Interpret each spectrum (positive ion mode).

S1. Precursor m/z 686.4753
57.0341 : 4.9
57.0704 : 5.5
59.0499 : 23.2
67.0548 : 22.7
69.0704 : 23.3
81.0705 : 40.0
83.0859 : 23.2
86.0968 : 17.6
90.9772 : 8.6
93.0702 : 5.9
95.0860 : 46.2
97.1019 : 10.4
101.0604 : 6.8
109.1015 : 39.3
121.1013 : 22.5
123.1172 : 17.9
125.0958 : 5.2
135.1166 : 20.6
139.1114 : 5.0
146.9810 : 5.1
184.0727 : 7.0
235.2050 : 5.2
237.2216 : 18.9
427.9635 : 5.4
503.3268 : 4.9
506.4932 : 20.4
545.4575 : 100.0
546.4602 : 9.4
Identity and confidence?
Ion formula C37H69NO8P+; adduct and structure open. Class: Glycerophospholipids. (p = 0.93). It comes off at 2999 s.
Peak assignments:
  57.0341 = C3H5O+
  57.0704 = C4H9+
  59.0499 = C3H7O+
  67.0548 = C5H7+
  69.0704 = C5H9+
  81.0705 = C6H9+
  83.0859 = C6H11+
  86.0968 = C5H12N+
  93.0702 = C7H9+
  95.0860 = C7H11+
  97.1019 = C7H13+
  101.0604 = C5H9O2+
  109.1015 = C8H13+
  121.1013 = C9H13+
  123.1172 = C9H15+
  125.0958 = C8H13O+
  135.1166 = C10H15+
  139.1114 = C9H15O+
  237.2216 = C16H29O+
  506.4932 = C33H64NO2+ (loss of C4H5O6P)
  545.4575 = C35H61O4+ (loss of C2H8NO4P)

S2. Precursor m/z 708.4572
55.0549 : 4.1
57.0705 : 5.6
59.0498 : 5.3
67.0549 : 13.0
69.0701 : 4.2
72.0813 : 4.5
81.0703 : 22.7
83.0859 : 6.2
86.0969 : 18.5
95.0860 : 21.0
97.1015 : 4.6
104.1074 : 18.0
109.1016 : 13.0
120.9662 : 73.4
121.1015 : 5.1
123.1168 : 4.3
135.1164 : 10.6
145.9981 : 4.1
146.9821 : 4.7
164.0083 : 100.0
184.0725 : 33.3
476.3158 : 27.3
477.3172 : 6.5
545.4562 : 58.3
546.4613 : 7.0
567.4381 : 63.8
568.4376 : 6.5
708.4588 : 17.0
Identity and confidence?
Ion formula C37H68NNaO8P+; adduct and structure open. (p = 0.95). It comes off at 3296 s.
Peak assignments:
  55.0549 = C4H7+
  57.0705 = C4H9+
  59.0498 = C3H7O+
  67.0549 = C5H7+
  69.0701 = C5H9+
  72.0813 = C4H10N+
  81.0703 = C6H9+
  83.0859 = C6H11+
  86.0969 = C5H12N+
  95.0860 = C7H11+
  97.1015 = C7H13+
  104.1074 = C5H14NO+
  109.1016 = C8H13+
  121.1015 = C9H13+
  123.1168 = C9H15+
  135.1164 = C10H15+
  145.9981 = C2H6NNaO3P+
  146.9821 = C2H5NaO4P+
  164.0083 = C2H8NNaO4P+
  476.3158 = C24H47NO6P+
  545.4562 = C33H62NaO4+ (loss of C4H6NO4P)
  568.4376 = C36H58NO4+ (loss of CH10NaO4P)
  708.4588 = C37H68NNaO8P+ (precursor)

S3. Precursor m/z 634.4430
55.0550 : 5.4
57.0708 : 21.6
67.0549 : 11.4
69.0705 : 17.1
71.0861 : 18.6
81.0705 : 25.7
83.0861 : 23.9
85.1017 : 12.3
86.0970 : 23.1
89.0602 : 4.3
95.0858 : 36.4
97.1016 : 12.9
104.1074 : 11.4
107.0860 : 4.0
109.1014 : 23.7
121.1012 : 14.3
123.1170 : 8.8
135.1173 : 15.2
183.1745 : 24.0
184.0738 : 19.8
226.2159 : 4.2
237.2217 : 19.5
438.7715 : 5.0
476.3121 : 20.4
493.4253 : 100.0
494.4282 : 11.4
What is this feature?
Ion formula C33H65NO8P+; adduct and structure open. Class: Glycerophospholipids. (p = 1.00). It comes off at 3304 s.
Peak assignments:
  55.0550 = C4H7+
  57.0708 = C4H9+
  67.0549 = C5H7+
  69.0705 = C5H9+
  71.0861 = C5H11+
  81.0705 = C6H9+
  83.0861 = C6H11+
  85.1017 = C6H13+
  86.0970 = C5H12N+
  95.0858 = C7H11+
  97.1016 = C7H13+
  104.1074 = C5H14NO+
  107.0860 = C8H11+
  109.1014 = C8H13+
  121.1012 = C9H13+
  123.1170 = C9H15+
  135.1173 = C10H15+
  183.1745 = C12H23O+
  184.0738 = C5H15NO4P+
  237.2217 = C16H29O+
  493.4253 = C31H57O4+ (loss of C2H8NO4P)

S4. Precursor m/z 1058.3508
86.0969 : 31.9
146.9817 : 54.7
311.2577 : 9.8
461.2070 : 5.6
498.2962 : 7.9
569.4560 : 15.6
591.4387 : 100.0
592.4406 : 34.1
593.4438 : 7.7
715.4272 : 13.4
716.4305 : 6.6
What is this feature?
No annotation. It comes off at 2984 s.

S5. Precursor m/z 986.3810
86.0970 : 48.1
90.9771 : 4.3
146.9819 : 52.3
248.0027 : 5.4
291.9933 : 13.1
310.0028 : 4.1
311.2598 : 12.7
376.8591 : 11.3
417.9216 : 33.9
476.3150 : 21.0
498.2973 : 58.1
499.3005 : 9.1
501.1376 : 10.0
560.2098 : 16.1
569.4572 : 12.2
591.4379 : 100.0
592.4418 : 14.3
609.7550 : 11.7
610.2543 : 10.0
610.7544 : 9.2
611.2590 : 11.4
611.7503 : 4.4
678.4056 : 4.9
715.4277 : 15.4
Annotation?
Not annotated. It comes off at 3013 s.

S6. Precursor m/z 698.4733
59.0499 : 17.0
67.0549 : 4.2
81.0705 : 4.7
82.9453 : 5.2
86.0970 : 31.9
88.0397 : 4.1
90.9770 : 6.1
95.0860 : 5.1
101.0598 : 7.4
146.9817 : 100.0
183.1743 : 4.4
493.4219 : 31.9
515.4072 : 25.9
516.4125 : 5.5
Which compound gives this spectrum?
Lipid PC 28:1 (C36H70NO8P, [M+Na]+); chains and positions are not fixed. (p = 0.97). It comes off at 2763 s.
Peak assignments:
  59.0499 = C3H7O+
  67.0549 = C5H7+
  81.0705 = C6H9+
  86.0970 = C5H12N+
  88.0397 = C3H6NO2+
  95.0860 = C7H11+
  101.0598 = C5H9O2+
  146.9817 = C2H5NaO4P+
  183.1743 = C12H23O+
  515.4072 = C31H56NaO4+ (loss of C5H14NO4P)

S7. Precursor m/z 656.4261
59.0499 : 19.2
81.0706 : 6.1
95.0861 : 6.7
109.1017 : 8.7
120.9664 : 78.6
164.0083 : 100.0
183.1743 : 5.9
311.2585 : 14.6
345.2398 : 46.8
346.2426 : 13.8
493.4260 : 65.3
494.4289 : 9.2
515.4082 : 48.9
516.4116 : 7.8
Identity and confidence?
Ion C33H64NNaO8P+, likely [M+Na]+ of C33H64NO8P; structure open. (p = 0.97). It comes off at 3021 s.
Peak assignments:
  59.0499 = C3H7O+
  81.0706 = C6H9+
  95.0861 = C7H11+
  109.1017 = C8H13+
  164.0083 = C2H8NNaO4P+
  183.1743 = C12H23O+
  311.2585 = C19H35O3+
  515.4082 = C31H56NaO4+ (loss of C2H8NO4P)

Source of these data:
Sample origin: Vulcanidas insolatus
MS platform: Q Exactive
Preparation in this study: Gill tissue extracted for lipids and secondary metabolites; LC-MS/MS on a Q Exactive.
Material: gill tissue
Dataset: Bathymodiolus comp
Tags: metabolomics
MassIVE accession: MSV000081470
